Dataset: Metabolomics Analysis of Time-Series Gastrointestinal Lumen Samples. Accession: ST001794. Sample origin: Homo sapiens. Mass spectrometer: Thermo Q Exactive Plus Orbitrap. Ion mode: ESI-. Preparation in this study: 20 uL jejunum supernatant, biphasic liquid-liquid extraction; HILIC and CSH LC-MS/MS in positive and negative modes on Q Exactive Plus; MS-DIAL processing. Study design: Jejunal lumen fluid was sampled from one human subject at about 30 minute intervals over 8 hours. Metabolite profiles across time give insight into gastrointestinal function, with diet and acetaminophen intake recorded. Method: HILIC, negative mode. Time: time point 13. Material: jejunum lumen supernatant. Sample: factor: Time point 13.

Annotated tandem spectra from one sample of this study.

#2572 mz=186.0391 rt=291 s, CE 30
    125.0227	654 <C6H5O3->
    142.0493	111 <C6H8NO3->
    168.0289	27 <C7H6NO4->
    186.0394	1000 <C7H8NO5- precursor>
-> Ion formula C7H8NO5-; adduct and structure open. Likely class: Carboxylic acids and derivatives.

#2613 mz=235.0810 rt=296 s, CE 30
    59.0123	1000 <C2H3O2->
    71.0122	729 <C3H3O2->
    89.0229	737 <C3H5O3->
    103.0387	171 <C4H7O3->
    200.8604	109
    235.0818	90 <C9H15O7- precursor>
-> Ion C9H15O7-, likely [M-H]- of C9H16O7; structure open.
Chance of each structure: 0.27 OCC1OC(OC2CC2O)C(O)C(O)C1O as [M-H]- | 0.05 2-(hydroxymethyl)-5-prop-2-enoxyoxolane-3,4-diol, C=CCOC1OC(CO)C(O)C1O as [M+HCOO]- | 0.05 6-(hydroxymethyl)-3-(oxiran-2-ylmethoxy)oxane-2,4,5-triol, OCC1OC(O)C(OCC2CO2)C(O)C1O as [M-H]- | 0.63 something else

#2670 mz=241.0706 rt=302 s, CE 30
    55.0174	25 <C3H3O->
    59.0122	75 <C2H3O2->
    66.0900	16
    85.0278	67 <C4H5O2->
    87.0071	201 <C3H3O3->
    97.0275	25 <C5H5O2->
    99.0434	198 <C5H7O2->
    115.0383	25 <C5H7O3->
    118.1494	15
    123.0434	133 <C7H7O2->
    127.0388	20 <C6H7O3->
    135.0806	18 <C9H11O->
    137.0589	77 <C8H9O2->
    139.0383	38 <C7H7O3->
    141.0541	161 <C7H9O3->
    143.0333	102 <C6H7O4->
    153.0541	25 <C8H9O3->
    163.0394	20 <C9H7O3->
    167.0328	17 <C8H7O4->
    167.0701	62 <C9H11O3->
    169.0482	24 <C8H9O4->
    179.0699	38 <C10H11O3->
    181.0492	228 <C9H9O4->
    193.0653	15
    197.0805	26 <C10H13O4->
    223.0610	23
    241.0707	1000 <C11H13O6- precursor>
-> Ion formula C11H13O6-; adduct and structure open.

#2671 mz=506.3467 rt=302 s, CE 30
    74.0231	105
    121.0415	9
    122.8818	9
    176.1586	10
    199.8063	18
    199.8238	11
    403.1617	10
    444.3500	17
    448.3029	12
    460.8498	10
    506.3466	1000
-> Unassigned.

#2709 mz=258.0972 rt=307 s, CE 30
    84.0438	105 <C4H6NO->
    128.0343	43 <C5H6NO3->
    128.0700	766 <C6H10NO2->
    129.0541	99 <C6H9O3->
    142.1222	60 <C8H16NO->
    152.1057	53 <C9H14NO->
    170.1171	151 <C9H16NO2->
    196.0964	75 <C10H14NO3->
    214.1070	1000 <C10H16NO4->
    240.0866	53 <C11H14NO5->
    258.0973	312 <C11H16NO6- precursor>
-> Tentative composition C11H16NO6-.
Chance of each structure for C11H17NO6 [M-H]-: 0.05 2-(oxane-2-carbonylamino)pentanedioic acid, O=C(O)CCC(NC(=O)C1CCCCO1)C(=O)O | 0.04 O=C(O)CCC(C(=O)O)N1CCCCC1C(=O)O (in silico) | 0.04 2-[(2-methyloxolane-2-carbonyl)amino]pentanedioic acid, CC1(C(=O)NC(CCC(=O)O)C(=O)O)CCCO1 | 0.87 something else

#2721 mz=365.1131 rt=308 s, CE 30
    59.0123	31
    100.0023	239 <C3H2NO3->
    132.0762	32
    135.0435	1000 <C8H7O2- from *C=Cc1ccc(O)c(O)c1>
    142.0650	146 <C10H8N->
    161.0231	345 <C9H5O3- from *C(=O)C=Cc1ccc(O)c(O)c1>
    186.0537	202 <C11H8NO2- from *C(Cc1c[nH]c2ccccc12)C(=O)O>
    203.0817	56 <C11H11N2O2- from *NC(Cc1c[nH]c2ccccc12)C(=O)O>
    229.0607	661 <C12H9N2O3- from *C(=O)NC(Cc1c[nH]c2ccccc12)C(=O)O>
    323.0982	118
    365.1128	135 <C20H17N2O5- precursor>
-> Putatively N-Caffeoyltryptophan (C20H18N2O5, [M-H]-): O=C(C=Cc1ccc(O)c(O)c1)NC(Cc1c[nH]c2ccccc12)C(=O)O

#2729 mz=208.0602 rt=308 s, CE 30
    134.0594	113 <C8H8NO->
    136.0752	31
    149.0466	41
    164.0701	1000 <C9H10NO2->
    208.0601	329 <C10H10NO4- precursor>
-> Ion C10H10NO4-, likely [M-H]- of C10H11NO4; structure open.

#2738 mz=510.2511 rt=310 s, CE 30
    74.0231	34 <C2H4NO2->
    96.9585	841 <HO4S->
    430.2944	79 <C26H40NO4->
    510.2509	1000 <C26H40NO7S- precursor>
-> Ion C26H40NO7S-, likely [M-H]- of C26H41NO7S; structure open.
Chance of each structure for C26H41NO7S [M-H]-: 0.49 CC(CCC(=O)NCC(=O)O)C1CCC2C3CC=C4CC(OS(=O)(=O)O)CCC4(C)C3CCC12C | 0.51 something else

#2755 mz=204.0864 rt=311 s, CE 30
    57.0331	36
    71.0122	195 <C3H3O2->
    88.0386	692 <C3H6NO2->
    119.0059	37
    124.0393	50 <C6H6NO2->
    132.0649	1000 <C5H10NO3->
    138.0536	46 <C7H8NO2->
    167.8955	40
    204.0859	265 <C8H14NO5- precursor>
-> Ion C8H14NO5-, likely [M-H]- of C8H15NO5; structure open.
Chance of each structure for C8H15NO5 [M-H]-: 0.10 3-[(2,4-dihydroxy-3-methylbutanoyl)amino]propanoic acid, CC(CO)C(O)C(=O)NCCC(=O)O | 0.04 3-[(2,3-dihydroxy-3-methylbutanoyl)amino]propanoic acid, CC(C)(O)C(O)C(=O)NCCC(=O)O | 0.86 something else

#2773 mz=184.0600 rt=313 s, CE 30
    70.0283	76 <C3H4NO->
    83.0485	46 <C5H7O->
    96.0438	174 <C5H6NO->
    98.0596	69 <C5H8NO->
    125.0467	35
    140.0700	1000 <C7H10NO2->
    166.0490	61 <C8H8NO3->
    184.0600	728 <C8H10NO4- precursor>
-> Ion C8H10NO4-, likely [M-H]- of C8H11NO4; structure open.

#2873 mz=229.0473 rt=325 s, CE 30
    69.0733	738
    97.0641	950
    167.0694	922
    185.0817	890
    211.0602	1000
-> No annotation.

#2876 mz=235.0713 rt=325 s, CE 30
    66.0333	120 <C4H4N->
    191.0813	1000 <C10H11N2O2->
    235.0717	370 <C11H11N2O4- precursor>
-> Ion C11H11N2O4-; neutral C11H12N2O4, RDBE 7; structure open.
